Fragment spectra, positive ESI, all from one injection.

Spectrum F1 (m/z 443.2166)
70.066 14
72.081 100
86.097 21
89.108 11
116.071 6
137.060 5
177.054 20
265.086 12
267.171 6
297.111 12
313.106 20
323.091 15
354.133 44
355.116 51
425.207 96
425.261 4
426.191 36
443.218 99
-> Composition C24H31N2O6+; not identified further. Observed at 8.7 min.
Peak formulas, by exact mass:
70.066 C4H8N+
72.081 C4H10N+
86.097 C5H12N+
89.108 C4H13N2+
116.071 C5H10NO2+
137.060 C8H9O2+
177.054 C10H9O3+
265.086 C17H13O3+ loss of C7H18N2O3
267.171 C14H23N2O3+ loss of C10H8O3
297.111 C18H17O4+ loss of C6H14N2O2
354.133 C20H20NO5+ loss of C4H11NO
425.207 C24H29N2O5+ loss of H2O
426.191 C24H28NO6+ loss of NH3
443.218 C24H31N2O6+ (precursor)

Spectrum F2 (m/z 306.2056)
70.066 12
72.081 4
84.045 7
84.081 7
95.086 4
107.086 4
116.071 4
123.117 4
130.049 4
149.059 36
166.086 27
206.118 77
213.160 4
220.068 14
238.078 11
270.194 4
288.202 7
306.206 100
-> Ion C18H28NO3+, likely [M+H]+ of C18H27NO3; structure open. Likely class: Benzene and substituted derivatives. Observed at 8.7 min.
Possible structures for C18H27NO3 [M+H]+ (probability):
CC1(C)CC(O)CC(C)(C)N1CCOC(=O)c1ccccc1 (in silico) 20%
not listed 80%
Peak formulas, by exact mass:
70.066 C4H8N+
72.081 C4H10N+
84.045 C4H6NO+
84.081 C5H10N+
95.086 C7H11+
107.086 C8H11+ loss of C10H17NO3
116.071 C5H10NO2+ loss of C13H18O
123.117 C9H15+ loss of C9H13NO3
130.049 C5H8NO3+ loss of C13H20
149.059 C9H9O2+ loss of C9H19NO
166.086 C9H12NO2+ loss of C9H16O
206.118 C12H16NO2+ loss of C6H12O
306.206 C18H28NO3+ (precursor)

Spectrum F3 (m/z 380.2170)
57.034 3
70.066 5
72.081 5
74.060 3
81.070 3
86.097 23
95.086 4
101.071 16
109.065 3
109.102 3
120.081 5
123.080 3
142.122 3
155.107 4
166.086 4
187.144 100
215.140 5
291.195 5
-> Ion C19H30N3O5+, likely [M+H]+ of C19H29N3O5; structure open. Likely class: Polypeptides. Observed at 8.8 min.
Possible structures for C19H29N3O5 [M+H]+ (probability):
Thr-Ile-Phe, CCC(C)C(NC(=O)C(N)C(C)O)C(=O)NC(Cc1ccccc1)C(=O)O 44%
Thr-Leu-Phe, CC(C)CC(NC(=O)C(N)C(C)O)C(=O)NC(Cc1ccccc1)C(=O)O 7%
not listed 49%
Peak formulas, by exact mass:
70.066 C4H8N+
72.081 C4H10N+
86.097 C5H12N+
101.071 C4H9N2O+
120.081 C8H10N+
155.107 C9H15O2+
166.086 C9H12NO2+
187.144 C9H19N2O2+ loss of C10H11NO3
215.140 C10H19N2O3+ loss of C9H11NO2
291.195 C18H27O3+ loss of CH3N3O2

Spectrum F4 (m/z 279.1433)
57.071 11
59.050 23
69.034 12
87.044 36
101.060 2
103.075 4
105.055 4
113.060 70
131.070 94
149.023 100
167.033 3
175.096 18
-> Ion C12H23O7+, likely [M+H]+ of C12H22O7; structure open. Observed at 8.8 min.
Peak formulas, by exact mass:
57.071 C4H9+
59.050 C3H7O+
69.034 C4H5O+
87.044 C4H7O2+ loss of C8H16O5
113.060 C6H9O2+ loss of C6H14O5
131.070 C6H11O3+ loss of C6H12O4
149.023 C8H5O3+ loss of C4H18O4
175.096 C8H15O4+ loss of C4H8O3

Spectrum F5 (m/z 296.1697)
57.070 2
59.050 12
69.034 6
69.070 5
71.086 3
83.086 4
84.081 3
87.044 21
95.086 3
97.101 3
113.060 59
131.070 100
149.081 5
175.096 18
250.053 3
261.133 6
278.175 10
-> Ion C12H26NO7+, likely [M+NH4]+ of C12H22O7; structure open. Observed at 8.8 min.
Peak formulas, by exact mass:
59.050 C3H7O+
69.034 C4H5O+
69.070 C5H9+
83.086 C6H11+
87.044 C4H7O2+
113.060 C6H9O2+ loss of C6H17NO5
131.070 C6H11O3+ loss of C6H15NO4
149.081 C6H13O4+ loss of C6H13NO3
175.096 C8H15O4+ loss of C4H11NO3
261.133 C12H21O6+ loss of H2O + NH3

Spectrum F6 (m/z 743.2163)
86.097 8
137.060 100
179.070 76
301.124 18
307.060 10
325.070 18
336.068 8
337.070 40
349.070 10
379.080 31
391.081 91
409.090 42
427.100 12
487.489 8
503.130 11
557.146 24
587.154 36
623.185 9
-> Ion C36H39O17+, likely [M+H]+ of C36H38O17; structure open. Likely class: Flavonoids. Observed at 8.8 min.
Possible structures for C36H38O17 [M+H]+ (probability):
COc1cc(CCC(=O)OC2C(c3c(O)c(C4OC(CO)C(O)C(O)C4O)c(O)c4c(=O)cc(-c5ccc(O)cc5)oc34)OCC(O)C2O)ccc1O (in silico) 8%
COc1cc(CCC(=O)OC2C(c3c(O)c(C4OC(CO)C(O)C(O)C4O)c4oc(-c5ccc(O)cc5)cc(=O)c4c3O)OCC(O)C2O)ccc1O (in silico) 5%
not listed 87%
Peak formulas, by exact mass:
137.060 C8H9O2+
179.070 C10H11O3+
307.060 C18H11O5+
325.070 C18H13O6+
337.070 C19H13O6+
349.070 C20H13O6+
379.080 C21H15O7+
391.081 C22H15O7+

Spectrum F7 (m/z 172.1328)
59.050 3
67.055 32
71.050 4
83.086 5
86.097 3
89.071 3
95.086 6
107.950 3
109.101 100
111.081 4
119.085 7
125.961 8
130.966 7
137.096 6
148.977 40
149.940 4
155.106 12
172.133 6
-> Ion C9H18NO2+, likely [M+NH4]+ of C9H14O2; structure open. Observed at 8.8 min.
Peak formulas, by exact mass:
67.055 C5H7+ loss of C4H11NO2
83.086 C6H11+ loss of C3H7NO2
95.086 C7H11+ loss of C2H7NO2
109.101 C8H13+ loss of CH5NO2
119.085 C9H11+ loss of 2 H2O + NH3
137.096 C9H13O+ loss of H2O + NH3
155.106 C9H15O2+ loss of NH3
172.133 C9H18NO2+ (precursor)

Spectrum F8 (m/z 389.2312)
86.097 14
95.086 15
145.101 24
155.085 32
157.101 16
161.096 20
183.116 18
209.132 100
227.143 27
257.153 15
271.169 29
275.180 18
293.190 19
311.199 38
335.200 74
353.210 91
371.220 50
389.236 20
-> Level 4: C23H33O5+. Observed at 8.8 min.
Peak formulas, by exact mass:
95.086 C7H11+
145.101 C11H13+
155.085 C12H11+
157.101 C12H13+
161.096 C11H13O+
183.116 C14H15+
209.132 C16H17+ loss of C7H16O5
227.143 C16H19O+ loss of C7H14O4
257.153 C17H21O2+ loss of C6H12O3
271.169 C18H23O2+ loss of C5H10O3
275.180 C21H23+ loss of C2H10O5
293.190 C21H25O+ loss of C2H8O4
311.199 C21H27O2+ loss of C2H6O3
335.200 C23H27O2+ loss of 3 H2O
353.210 C23H29O3+ loss of 2 H2O
389.236 C23H33O5+ (precursor)

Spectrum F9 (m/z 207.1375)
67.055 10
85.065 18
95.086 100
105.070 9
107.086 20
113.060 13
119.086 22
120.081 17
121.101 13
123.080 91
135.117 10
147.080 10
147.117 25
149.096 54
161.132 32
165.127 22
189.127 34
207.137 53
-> Best formula C13H18O2 as [M+H]+; not identified further. Observed at 8.8 min.
Peak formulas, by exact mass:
67.055 C5H7+ loss of C8H12O2
85.065 C5H9O+ loss of C8H10O
95.086 C7H11+ loss of C6H8O2
105.070 C8H9+ loss of C5H10O2
107.086 C8H11+ loss of C5H8O2
113.060 C6H9O2+ loss of C7H10
119.086 C9H11+ loss of C4H8O2
121.101 C9H13+ loss of C4H6O2
123.080 C8H11O+ loss of C5H8O
135.117 C10H15+ loss of C3H4O2
147.080 C10H11O+ loss of C3H8O
147.117 C11H15+ loss of C2H4O2
149.096 C10H13O+ loss of C3H6O
161.132 C12H17+ loss of CH2O2
165.127 C11H17O+ loss of C2H2O
189.127 C13H17O+ loss of H2O
207.137 C13H19O2+ (precursor)

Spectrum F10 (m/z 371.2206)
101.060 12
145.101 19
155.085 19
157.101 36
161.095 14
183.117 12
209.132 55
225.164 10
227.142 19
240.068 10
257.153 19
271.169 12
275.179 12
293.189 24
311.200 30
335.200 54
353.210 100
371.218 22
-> Composition C23H31O4+; not identified further. Likely class: Steroids and steroid derivatives. Observed at 8.8 min.
Peak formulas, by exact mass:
101.060 C5H9O2+
145.101 C11H13+
155.085 C12H11+
157.101 C12H13+
161.095 C11H13O+
183.117 C14H15+ loss of C9H16O4
209.132 C16H17+ loss of C7H14O4
225.164 C17H21+ loss of C6H10O4
227.142 C16H19O+ loss of C7H12O3
257.153 C17H21O2+ loss of C6H10O2
271.169 C18H23O2+ loss of C5H8O2
275.179 C21H23+ loss of C2H8O4
293.189 C21H25O+ loss of C2H6O3
311.200 C21H27O2+ loss of C2H4O2
335.200 C23H27O2+ loss of 2 H2O
353.210 C23H29O3+ loss of H2O
371.218 C23H31O4+ (precursor)

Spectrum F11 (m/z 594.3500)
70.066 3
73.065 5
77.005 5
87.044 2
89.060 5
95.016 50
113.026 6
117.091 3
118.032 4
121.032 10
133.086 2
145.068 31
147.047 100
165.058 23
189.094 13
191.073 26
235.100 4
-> Unassigned. Observed at 8.8 min.

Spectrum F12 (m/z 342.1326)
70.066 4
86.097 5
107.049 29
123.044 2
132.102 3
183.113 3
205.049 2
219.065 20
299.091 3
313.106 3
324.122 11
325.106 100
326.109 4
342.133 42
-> Composition C19H20NO5+; not identified further. Observed at 8.8 min.
Peak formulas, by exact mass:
70.066 C4H8N+
86.097 C5H12N+
107.049 C7H7O+
219.065 C12H11O4+ loss of C7H9NO
324.122 C19H18NO4+ loss of H2O
325.106 C19H17O5+ loss of NH3
342.133 C19H20NO5+ (precursor)

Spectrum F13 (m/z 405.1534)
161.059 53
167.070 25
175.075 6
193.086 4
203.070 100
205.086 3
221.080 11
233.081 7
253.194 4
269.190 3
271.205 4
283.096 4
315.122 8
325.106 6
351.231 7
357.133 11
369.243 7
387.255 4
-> Composition C21H25O8+; not identified further. Observed at 8.8 min.
Peak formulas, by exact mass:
161.059 C10H9O2+
167.070 C9H11O3+
175.075 C11H11O2+
193.086 C11H13O3+
203.070 C12H11O3+
221.080 C12H13O4+ loss of C9H12O4
233.081 C13H13O4+ loss of C8H12O4
315.122 C18H19O5+ loss of C3H6O3
325.106 C19H17O5+ loss of C2H8O3
357.133 C20H21O6+ loss of CH4O2

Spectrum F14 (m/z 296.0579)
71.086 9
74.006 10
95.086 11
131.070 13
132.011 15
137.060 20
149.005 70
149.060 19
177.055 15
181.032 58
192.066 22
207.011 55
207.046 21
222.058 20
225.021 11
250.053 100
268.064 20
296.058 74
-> Ion C13H14NO5S+, likely [M+H]+ of C13H13NO5S; structure open. Observed at 8.8 min.
Peak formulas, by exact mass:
74.006 C2H4NS+
95.086 C7H11+
132.011 C4H6NO2S+ loss of C9H8O3
137.060 C8H9O2+ loss of C5H5NO3S
149.005 C8H5OS+ loss of C5H9NO4
149.060 C9H9O2+ loss of C4H5NO3S
177.055 C10H9O3+ loss of C3H5NO2S
181.032 C9H9O2S+ loss of C4H5NO3
192.066 C10H10NO3+ loss of C3H4O2S
207.011 C10H7O3S+ loss of C3H7NO2
207.046 C11H11O2S+ loss of C2H3NO3
222.058 C11H12NO2S+ loss of C2H2O3
225.021 C10H9O4S+ loss of C3H5NO
250.053 C12H12NO3S+ loss of CH2O2
268.064 C12H14NO4S+ loss of CO
296.058 C13H14NO5S+ (precursor)

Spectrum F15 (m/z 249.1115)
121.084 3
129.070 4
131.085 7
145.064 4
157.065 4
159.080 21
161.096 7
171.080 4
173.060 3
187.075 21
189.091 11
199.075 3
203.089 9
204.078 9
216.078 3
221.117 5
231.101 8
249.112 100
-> Formula only (level 4): ion C14H17O4+; adduct uncertain. Observed at 8.8 min.
Peak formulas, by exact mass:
129.070 C10H9+ loss of C4H8O4
131.085 C10H11+ loss of C4H6O4
145.064 C10H9O+ loss of C4H8O3
157.065 C11H9O+ loss of C3H8O3
159.080 C11H11O+ loss of C3H6O3
161.096 C11H13O+ loss of C3H4O3
171.080 C12H11O+ loss of C2H6O3
173.060 C11H9O2+ loss of C3H8O2
187.075 C12H11O2+ loss of C2H6O2
189.091 C12H13O2+ loss of C2H4O2
199.075 C13H11O2+ loss of CH6O2
204.078 C12H12O3+•
216.078 C13H12O3+•
221.117 C13H17O3+ loss of CO
231.101 C14H15O3+ loss of H2O
249.112 C14H17O4+ (precursor)

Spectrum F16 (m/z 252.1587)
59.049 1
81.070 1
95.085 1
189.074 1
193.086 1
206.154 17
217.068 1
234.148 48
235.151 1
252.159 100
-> Ion C14H22NO3+, likely [M+H]+ of C14H21NO3; structure open. Observed at 8.8 min.
Possible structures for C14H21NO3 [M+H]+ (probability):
CC(C)CC(NCCc1ccc(O)cc1)C(=O)O 10%
8-(5-hydroxy-6-methyl-2-pyridinyl)octanoic acid, Cc1nc(CCCCCCCC(=O)O)ccc1O 6%
2-[(2-hydroxy-2-phenylethyl)amino]-4-methylpentanoic acid, CC(C)CC(NCC(O)c1ccccc1)C(=O)O 5%
not listed 79%
Peak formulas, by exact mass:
206.154 C13H20NO+ loss of CH2O2
234.148 C14H20NO2+ loss of H2O
252.159 C14H22NO3+ (precursor)

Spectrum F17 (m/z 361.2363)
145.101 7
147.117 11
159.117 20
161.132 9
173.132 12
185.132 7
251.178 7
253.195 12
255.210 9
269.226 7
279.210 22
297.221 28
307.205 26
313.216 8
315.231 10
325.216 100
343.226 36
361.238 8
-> Composition C22H33O4+; not identified further. Observed at 8.8 min.
Peak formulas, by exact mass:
145.101 C11H13+
147.117 C11H15+
159.117 C12H15+
161.132 C12H17+
173.132 C13H17+ loss of C9H16O4
185.132 C14H17+ loss of C8H16O4
251.178 C19H23+ loss of C3H10O4
253.195 C19H25+ loss of C3H8O4
255.210 C19H27+ loss of C3H6O4
269.226 C20H29+ loss of C2H4O4
279.210 C21H27+ loss of CH6O4
297.221 C21H29O+ loss of CH2O2 + H2O
307.205 C22H27O+ loss of 3 H2O
313.216 C21H29O2+ loss of CH4O2
315.231 C21H31O2+ loss of CH2O2
325.216 C22H29O2+ loss of 2 H2O
343.226 C22H31O3+ loss of H2O
361.238 C22H33O4+ (precursor)

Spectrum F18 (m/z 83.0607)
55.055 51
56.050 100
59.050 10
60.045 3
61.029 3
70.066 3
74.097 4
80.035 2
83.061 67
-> No annotation. Observed at 8.9 min.

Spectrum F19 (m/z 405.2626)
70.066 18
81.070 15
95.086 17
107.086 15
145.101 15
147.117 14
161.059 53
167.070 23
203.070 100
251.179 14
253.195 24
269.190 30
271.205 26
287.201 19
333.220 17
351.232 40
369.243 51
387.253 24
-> Precursor ion composition C24H37O5+; no structure assigned. Observed at 8.9 min.
Peak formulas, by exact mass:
81.070 C6H9+
95.086 C7H11+
107.086 C8H11+
145.101 C11H13+
147.117 C11H15+
161.059 C10H9O2+
167.070 C9H11O3+
203.070 C12H11O3+
253.195 C19H25+ loss of C5H12O5
269.190 C19H25O+ loss of C5H12O4
271.205 C19H27O+ loss of C5H10O4
333.220 C24H29O+ loss of H8O4
351.232 C24H31O2+ loss of 3 H2O
369.243 C24H33O3+ loss of 2 H2O
387.253 C24H35O4+ loss of H2O

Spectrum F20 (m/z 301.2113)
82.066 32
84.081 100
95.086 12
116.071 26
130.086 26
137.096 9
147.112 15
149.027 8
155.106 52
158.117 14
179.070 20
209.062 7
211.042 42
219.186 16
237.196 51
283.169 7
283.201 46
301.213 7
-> Ion C15H29N2O4+, likely [M+H]+ of C15H28N2O4; structure open. Likely class: Carboxylic acids and derivatives. Observed at 8.9 min.
Peak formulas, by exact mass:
82.066 C5H8N+
84.081 C5H10N+
95.086 C7H11+
116.071 C5H10NO2+ loss of C10H19NO2
130.086 C6H12NO2+ loss of C9H17NO2
137.096 C9H13O+ loss of C6H16N2O3
147.112 C6H15N2O2+ loss of C9H14O2
155.106 C9H15O2+ loss of C6H14N2O2
158.117 C8H16NO2+ loss of C7H13NO2
219.186 C14H23N2+ loss of CH6O4
237.196 C14H25N2O+ loss of CH2O2 + H2O
283.201 C15H27N2O3+ loss of H2O
301.213 C15H29N2O4+ (precursor)

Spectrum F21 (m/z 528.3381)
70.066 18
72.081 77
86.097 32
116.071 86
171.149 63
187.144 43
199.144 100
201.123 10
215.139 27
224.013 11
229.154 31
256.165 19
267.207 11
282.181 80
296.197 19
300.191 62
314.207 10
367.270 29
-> Ion C25H46N5O7+, likely [M+H]+ of C25H45N5O7; structure open. Observed at 8.9 min.
Possible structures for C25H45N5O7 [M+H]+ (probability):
CC(C)CC(NC(=O)C(NC(=O)C(NC(=O)C(N)C(C)C)C(C)C)C(C)O)C(=O)N1CCCC1C(=O)O (in silico) 7%
CCC(C)C(NC(=O)C(NC(=O)C(NC(=O)C(N)C(C)C)C(C)C)C(C)O)C(=O)N1CCCC1C(=O)O (in silico) 4%
not listed 89%
Peak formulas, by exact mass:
70.066 C4H8N+
72.081 C4H10N+
86.097 C5H12N+
116.071 C5H10NO2+
171.149 C9H19N2O+
187.144 C9H19N2O2+
199.144 C10H19N2O2+
201.123 C9H17N2O3+
215.139 C10H19N2O3+
229.154 C11H21N2O3+
256.165 C12H22N3O3+
267.207 C15H27N2O2+
282.181 C14H24N3O3+
296.197 C15H26N3O3+
300.191 C14H26N3O4+
314.207 C15H28N3O4+

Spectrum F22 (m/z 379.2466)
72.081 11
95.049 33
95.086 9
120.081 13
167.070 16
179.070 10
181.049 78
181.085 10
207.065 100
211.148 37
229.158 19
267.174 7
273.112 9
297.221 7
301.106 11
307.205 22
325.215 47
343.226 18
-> The ion is best explained as C22H35O5+. Observed at 8.9 min.
Peak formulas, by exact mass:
95.049 C6H7O+
95.086 C7H11+
167.070 C9H11O3+
179.070 C10H11O3+
181.049 C9H9O4+ loss of C13H26O
207.065 C11H11O4+ loss of C11H24O
229.158 C16H21O+ loss of C6H14O4
267.174 C19H23O+ loss of C3H12O4
297.221 C21H29O+ loss of CH6O4
307.205 C22H27O+ loss of H8O4
325.215 C22H29O2+ loss of 3 H2O
343.226 C22H31O3+ loss of 2 H2O

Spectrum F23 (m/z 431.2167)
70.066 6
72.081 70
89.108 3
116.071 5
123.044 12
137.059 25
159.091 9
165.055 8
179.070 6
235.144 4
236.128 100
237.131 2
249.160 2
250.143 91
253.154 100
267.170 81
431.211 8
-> Ion C23H31N2O6+, likely [M+H]+ of C23H30N2O6; structure open. Likely class: Phenols. Observed at 8.9 min.
Possible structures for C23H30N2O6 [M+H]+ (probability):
COc1cc(CCC(=O)NCCCCNC(=O)CCc2ccc(O)c(O)c2)ccc1O (in silico) 20%
COc1ccc(CCC(=O)NCCCCNC(=O)CCc2ccc(O)c(O)c2)cc1O (in silico) 3%
not listed 77%
Peak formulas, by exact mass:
70.066 C4H8N+
72.081 C4H10N+
116.071 C5H10NO2+
123.044 C7H7O2+
137.059 C8H9O2+
159.091 C10H11N2+
165.055 C9H9O3+
179.070 C10H11O3+
236.128 C13H18NO3+ loss of C10H13NO3
250.143 C14H20NO3+ loss of C9H11NO3
253.154 C13H21N2O3+ loss of C10H10O3
267.170 C14H23N2O3+ loss of C9H8O3

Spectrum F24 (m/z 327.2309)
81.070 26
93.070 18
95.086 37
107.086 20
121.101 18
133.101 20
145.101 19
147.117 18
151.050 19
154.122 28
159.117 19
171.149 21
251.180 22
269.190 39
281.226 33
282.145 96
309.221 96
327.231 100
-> Composition C22H31O2+; not identified further. Observed at 8.9 min.
Peak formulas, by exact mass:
81.070 C6H9+
93.070 C7H9+
95.086 C7H11+
107.086 C8H11+
121.101 C9H13+
133.101 C10H13+ loss of C12H18O2
145.101 C11H13+ loss of C11H18O2
147.117 C11H15+ loss of C11H16O2
159.117 C12H15+ loss of C10H16O2
251.180 C19H23+ loss of C3H8O2
269.190 C19H25O+ loss of C3H6O
281.226 C21H29+ loss of CH2O2
309.221 C22H29O+ loss of H2O
327.231 C22H31O2+ (precursor)

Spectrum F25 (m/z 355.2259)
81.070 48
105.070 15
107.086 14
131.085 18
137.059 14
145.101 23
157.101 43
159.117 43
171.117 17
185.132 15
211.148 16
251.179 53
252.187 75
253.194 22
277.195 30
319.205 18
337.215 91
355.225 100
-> Composition C23H31O3+; not identified further. Observed at 8.9 min.
Peak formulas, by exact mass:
81.070 C6H9+
105.070 C8H9+
107.086 C8H11+
131.085 C10H11+
137.059 C8H9O2+
145.101 C11H13+
157.101 C12H13+ loss of C11H18O3
159.117 C12H15+ loss of C11H16O3
171.117 C13H15+ loss of C10H16O3
185.132 C14H17+ loss of C9H14O3
211.148 C16H19+ loss of C7H12O3
251.179 C19H23+ loss of C4H8O3
252.187 C19H24+•
253.194 C19H25+ loss of C4H6O3
277.195 C21H25+ loss of C2H6O3
319.205 C23H27O+ loss of 2 H2O
337.215 C23H29O2+ loss of H2O
355.225 C23H31O3+ (precursor)

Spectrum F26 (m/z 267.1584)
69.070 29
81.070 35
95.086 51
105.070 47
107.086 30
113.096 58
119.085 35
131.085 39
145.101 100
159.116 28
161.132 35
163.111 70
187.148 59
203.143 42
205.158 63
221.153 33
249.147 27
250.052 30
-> Level 4: C15H23O4+. Observed at 8.9 min.
Peak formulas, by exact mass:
69.070 C5H9+ loss of C10H14O4
81.070 C6H9+ loss of C9H14O4
95.086 C7H11+ loss of C8H12O4
105.070 C8H9+ loss of C7H14O4
107.086 C8H11+ loss of C7H12O4
113.096 C7H13O+ loss of C8H10O3
119.085 C9H11+ loss of C6H12O4
131.085 C10H11+ loss of C5H12O4
145.101 C11H13+ loss of C4H10O4
159.116 C12H15+ loss of C3H8O4
161.132 C12H17+ loss of C3H6O4
163.111 C11H15O+ loss of C4H8O3
187.148 C14H19+ loss of CH4O4
203.143 C14H19O+ loss of CH2O2 + H2O
205.158 C14H21O+ loss of CH2O3
221.153 C14H21O2+ loss of CH2O2

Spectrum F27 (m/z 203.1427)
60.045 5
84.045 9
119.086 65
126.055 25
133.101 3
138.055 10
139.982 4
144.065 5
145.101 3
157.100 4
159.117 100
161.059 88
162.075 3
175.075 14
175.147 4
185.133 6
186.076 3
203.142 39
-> Composition C14H19O+; not identified further. Observed at 8.9 min.
Peak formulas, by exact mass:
119.086 C9H11+ loss of C5H8O
159.117 C12H15+ loss of C2H4O
185.133 C14H17+ loss of H2O
203.142 C14H19O+ (precursor)

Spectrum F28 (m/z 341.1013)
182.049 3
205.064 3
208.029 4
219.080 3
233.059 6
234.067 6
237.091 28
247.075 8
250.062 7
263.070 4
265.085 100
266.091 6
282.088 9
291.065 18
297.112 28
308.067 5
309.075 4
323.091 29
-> Ion C19H17O6+, likely [M+H]+ of C19H16O6; structure open. Observed at 9.0 min.
Peak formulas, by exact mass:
233.059 C16H9O2+ loss of C3H8O4
237.091 C16H13O2+ loss of C3H4O4
247.075 C17H11O2+ loss of C2H6O4
265.085 C17H13O3+ loss of C2H4O3
291.065 C18H11O4+ loss of CH6O2
297.112 C18H17O4+ loss of CO2
323.091 C19H15O5+ loss of H2O

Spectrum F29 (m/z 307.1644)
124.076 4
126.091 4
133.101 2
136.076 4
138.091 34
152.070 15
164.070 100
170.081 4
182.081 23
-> Composition C16H23N2O4+; not identified further. Observed at 9.0 min.
Peak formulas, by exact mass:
124.076 C7H10NO+ loss of C9H13NO3
138.091 C8H12NO+ loss of C8H11NO3
152.070 C8H10NO2+ loss of C8H13NO2
164.070 C9H10NO2+ loss of C7H13NO2
182.081 C9H12NO3+ loss of C7H11NO

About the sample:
Sample origin: Mus musculus
This injection: treatment: high-fat diet
Title: The effect of Hyperoside in High-fat Fed mus on Metabolism
MassIVE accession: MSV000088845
